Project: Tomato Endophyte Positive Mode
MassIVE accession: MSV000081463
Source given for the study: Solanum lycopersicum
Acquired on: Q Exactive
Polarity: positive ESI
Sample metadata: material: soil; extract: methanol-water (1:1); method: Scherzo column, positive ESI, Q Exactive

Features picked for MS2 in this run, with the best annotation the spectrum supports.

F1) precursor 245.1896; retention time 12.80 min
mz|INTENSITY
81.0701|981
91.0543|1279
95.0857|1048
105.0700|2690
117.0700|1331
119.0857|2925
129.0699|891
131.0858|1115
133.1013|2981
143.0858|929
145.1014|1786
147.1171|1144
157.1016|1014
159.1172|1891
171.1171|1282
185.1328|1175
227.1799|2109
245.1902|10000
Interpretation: Level 3: related to the [M+H-H2O]+ ion of FA 18:4+1O, CCC=CCC1C(=O)C=CC1CCCCCCCC(=O)O, with -CH2O (-30.0106 Da). That gives C17H25O+. The formula is firmer than the structure.

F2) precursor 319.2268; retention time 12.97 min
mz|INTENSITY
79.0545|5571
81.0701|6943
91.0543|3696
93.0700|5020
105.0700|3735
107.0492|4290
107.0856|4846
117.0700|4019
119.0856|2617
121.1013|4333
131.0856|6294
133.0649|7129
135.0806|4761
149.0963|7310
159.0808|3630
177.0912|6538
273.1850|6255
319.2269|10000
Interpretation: The ion is C20H31O3+.

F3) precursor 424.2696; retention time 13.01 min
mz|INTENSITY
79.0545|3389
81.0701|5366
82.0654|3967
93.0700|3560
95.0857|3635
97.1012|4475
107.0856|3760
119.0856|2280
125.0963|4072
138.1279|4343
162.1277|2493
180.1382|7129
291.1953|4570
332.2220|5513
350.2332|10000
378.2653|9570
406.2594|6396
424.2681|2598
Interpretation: The ion is C23H38NO6+.

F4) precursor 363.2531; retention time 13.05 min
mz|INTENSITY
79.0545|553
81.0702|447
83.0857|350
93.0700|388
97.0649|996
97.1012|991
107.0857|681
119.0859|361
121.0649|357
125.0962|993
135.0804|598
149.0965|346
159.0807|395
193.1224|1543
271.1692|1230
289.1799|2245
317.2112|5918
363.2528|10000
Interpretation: The ion is C22H35O4+.

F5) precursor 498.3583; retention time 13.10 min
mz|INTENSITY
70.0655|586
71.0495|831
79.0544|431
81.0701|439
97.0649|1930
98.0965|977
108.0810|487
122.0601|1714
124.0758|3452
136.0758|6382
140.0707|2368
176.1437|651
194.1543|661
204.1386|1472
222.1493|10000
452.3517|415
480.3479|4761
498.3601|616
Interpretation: The ion is C31H48NO4+.

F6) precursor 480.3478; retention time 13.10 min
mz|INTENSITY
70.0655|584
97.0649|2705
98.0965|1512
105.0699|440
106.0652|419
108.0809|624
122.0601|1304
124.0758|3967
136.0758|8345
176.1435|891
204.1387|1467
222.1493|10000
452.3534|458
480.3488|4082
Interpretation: Best ion formula, uncertain: C31H46NO3+. Possibly an in-source product of F5.

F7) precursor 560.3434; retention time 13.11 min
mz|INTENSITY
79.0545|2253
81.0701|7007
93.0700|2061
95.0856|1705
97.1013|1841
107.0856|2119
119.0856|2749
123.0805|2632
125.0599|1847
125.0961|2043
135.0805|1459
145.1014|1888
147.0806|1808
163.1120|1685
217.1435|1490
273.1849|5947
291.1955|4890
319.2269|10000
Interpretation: The ion is C28H50NO10+.

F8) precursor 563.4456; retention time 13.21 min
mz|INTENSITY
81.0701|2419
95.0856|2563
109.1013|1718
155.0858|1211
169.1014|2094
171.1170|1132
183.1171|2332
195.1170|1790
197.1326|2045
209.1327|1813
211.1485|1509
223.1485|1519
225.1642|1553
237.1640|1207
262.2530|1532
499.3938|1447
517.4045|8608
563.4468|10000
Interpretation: The ion is best explained as C38H59O3+.

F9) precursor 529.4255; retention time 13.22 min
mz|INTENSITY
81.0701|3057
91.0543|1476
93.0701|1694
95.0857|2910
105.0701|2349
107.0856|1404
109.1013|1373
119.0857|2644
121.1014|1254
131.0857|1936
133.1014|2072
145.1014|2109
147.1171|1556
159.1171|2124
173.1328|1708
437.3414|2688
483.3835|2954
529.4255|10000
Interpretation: The ion is C34H57O4+.

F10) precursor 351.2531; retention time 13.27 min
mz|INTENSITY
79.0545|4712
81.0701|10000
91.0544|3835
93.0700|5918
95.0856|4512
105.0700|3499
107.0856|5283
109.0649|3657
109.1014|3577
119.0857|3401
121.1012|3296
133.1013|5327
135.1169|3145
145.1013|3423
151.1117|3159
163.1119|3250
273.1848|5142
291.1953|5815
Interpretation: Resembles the [M+H]+ spectrum of 5-(1,2,4a,5-tetramethyl-7-oxo-3,4,8,8a-tetrahydro-2H-naphthalen-1-yl)-3-methylpentanoic acid (CC1=CC(=O)CC2C1(C)CCC(C)C2(C)CCC(C)CC(=O)O, m/z 321.2424); the precursor differs by +CH2O. Formula C21H34O4, [M+H]+. The formula is firmer than the structure.

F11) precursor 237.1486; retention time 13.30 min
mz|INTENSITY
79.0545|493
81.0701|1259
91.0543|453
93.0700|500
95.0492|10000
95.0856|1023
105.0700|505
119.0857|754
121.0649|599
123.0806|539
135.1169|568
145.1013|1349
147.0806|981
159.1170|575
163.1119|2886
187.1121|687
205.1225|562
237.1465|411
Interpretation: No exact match. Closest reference: FA 18:3;O2 ([M+H-H2O]+ 293.2111), shifted by -56.0626 (-C4H8). That gives C14H21O3+. Treat the relationship as a lead only.

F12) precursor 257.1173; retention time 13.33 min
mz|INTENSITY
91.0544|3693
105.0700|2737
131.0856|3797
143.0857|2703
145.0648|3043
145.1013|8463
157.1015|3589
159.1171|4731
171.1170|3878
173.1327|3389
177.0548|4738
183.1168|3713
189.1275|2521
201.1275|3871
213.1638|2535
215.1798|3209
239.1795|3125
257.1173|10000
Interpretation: The ion is C16H17O3+.

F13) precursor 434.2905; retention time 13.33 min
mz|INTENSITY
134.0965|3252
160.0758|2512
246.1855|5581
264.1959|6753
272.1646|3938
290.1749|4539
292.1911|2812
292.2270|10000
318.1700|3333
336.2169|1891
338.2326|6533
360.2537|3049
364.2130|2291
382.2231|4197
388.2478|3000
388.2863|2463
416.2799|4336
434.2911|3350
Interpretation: The ion is C25H40NO5+.

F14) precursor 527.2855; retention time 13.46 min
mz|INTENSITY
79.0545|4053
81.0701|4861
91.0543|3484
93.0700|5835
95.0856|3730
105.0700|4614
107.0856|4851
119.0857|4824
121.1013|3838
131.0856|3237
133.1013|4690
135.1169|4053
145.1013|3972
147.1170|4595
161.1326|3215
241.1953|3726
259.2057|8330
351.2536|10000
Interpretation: The ion is C27H43O10+.

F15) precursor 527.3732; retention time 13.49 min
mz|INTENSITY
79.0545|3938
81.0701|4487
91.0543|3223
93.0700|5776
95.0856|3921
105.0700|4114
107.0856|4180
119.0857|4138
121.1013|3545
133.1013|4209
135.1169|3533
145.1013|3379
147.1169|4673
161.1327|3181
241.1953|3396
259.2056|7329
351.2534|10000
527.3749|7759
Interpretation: The ion is C33H51O5+.

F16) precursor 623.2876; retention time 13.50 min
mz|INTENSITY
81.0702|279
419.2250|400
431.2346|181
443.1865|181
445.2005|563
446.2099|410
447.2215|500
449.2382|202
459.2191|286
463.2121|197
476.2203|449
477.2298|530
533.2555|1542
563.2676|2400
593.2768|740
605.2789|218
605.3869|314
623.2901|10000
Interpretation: Ion C36H39N4O6+, likely [M+H]+ of C36H38N4O6; structure open. Likely class: Tetrapyrroles and derivatives.

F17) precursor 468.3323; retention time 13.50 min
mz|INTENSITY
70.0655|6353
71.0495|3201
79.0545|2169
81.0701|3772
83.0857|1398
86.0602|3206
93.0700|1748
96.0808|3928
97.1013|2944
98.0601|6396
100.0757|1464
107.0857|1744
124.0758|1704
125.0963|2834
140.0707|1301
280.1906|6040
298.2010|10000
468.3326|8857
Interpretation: Best ion formula, uncertain: C26H46NO6+.

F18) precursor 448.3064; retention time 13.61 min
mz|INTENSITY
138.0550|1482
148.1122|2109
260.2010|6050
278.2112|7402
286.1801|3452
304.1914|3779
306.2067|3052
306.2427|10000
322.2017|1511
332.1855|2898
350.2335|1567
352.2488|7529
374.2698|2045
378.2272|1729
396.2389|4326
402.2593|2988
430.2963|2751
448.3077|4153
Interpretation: The ion is C26H42NO5+.

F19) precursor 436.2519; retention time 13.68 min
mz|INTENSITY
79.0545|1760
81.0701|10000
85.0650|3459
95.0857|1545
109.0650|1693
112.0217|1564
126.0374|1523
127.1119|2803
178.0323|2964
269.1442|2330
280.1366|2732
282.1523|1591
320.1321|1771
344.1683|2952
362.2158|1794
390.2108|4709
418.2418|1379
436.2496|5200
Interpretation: The ion is C24H38NO4S+.

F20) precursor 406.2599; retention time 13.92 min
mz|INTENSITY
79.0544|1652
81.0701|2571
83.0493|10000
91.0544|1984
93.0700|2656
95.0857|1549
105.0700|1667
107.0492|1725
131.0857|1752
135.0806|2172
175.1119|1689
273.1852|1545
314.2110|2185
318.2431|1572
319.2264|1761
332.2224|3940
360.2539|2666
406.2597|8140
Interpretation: Best ion formula, uncertain: C23H36NO5+.

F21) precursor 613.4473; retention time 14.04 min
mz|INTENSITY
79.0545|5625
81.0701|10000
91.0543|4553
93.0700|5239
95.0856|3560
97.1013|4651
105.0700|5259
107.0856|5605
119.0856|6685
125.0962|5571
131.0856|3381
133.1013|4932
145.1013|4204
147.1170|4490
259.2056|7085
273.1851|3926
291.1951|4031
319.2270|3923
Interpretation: Best ion formula, uncertain: C38H61O6+.

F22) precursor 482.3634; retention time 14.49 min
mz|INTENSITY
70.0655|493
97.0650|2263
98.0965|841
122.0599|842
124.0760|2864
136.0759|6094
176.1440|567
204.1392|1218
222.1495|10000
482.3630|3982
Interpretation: Best ion formula, uncertain: C31H48NO3+. Another ion of the same compound would help confirm this.

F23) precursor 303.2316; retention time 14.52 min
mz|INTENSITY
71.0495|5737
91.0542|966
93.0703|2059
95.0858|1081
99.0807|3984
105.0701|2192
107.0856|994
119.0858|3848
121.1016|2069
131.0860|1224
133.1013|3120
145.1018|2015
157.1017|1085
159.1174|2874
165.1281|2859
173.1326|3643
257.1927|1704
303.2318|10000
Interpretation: Best ion formula, uncertain: C20H31O2+.

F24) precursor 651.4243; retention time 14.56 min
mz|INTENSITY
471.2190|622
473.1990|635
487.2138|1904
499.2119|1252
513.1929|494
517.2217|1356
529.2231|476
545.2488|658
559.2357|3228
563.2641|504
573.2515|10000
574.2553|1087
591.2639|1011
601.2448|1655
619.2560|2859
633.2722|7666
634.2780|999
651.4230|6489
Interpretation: No annotation.

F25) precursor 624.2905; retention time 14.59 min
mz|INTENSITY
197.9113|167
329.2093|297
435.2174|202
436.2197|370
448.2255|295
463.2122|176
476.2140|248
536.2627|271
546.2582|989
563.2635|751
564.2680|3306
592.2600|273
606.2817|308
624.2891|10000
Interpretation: Not annotated.

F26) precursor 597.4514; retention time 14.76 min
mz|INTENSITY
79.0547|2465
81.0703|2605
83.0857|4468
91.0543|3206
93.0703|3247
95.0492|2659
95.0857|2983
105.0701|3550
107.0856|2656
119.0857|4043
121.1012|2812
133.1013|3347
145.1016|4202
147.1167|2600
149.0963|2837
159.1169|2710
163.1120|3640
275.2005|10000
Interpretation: Best ion formula, uncertain: C38H61O5+.

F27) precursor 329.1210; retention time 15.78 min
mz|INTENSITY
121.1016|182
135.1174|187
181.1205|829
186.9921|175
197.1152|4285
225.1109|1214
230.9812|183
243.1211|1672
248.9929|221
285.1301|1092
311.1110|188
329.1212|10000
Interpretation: Ion C13H22NaO8+, likely [M+Na]+ of C13H22O8; structure open.
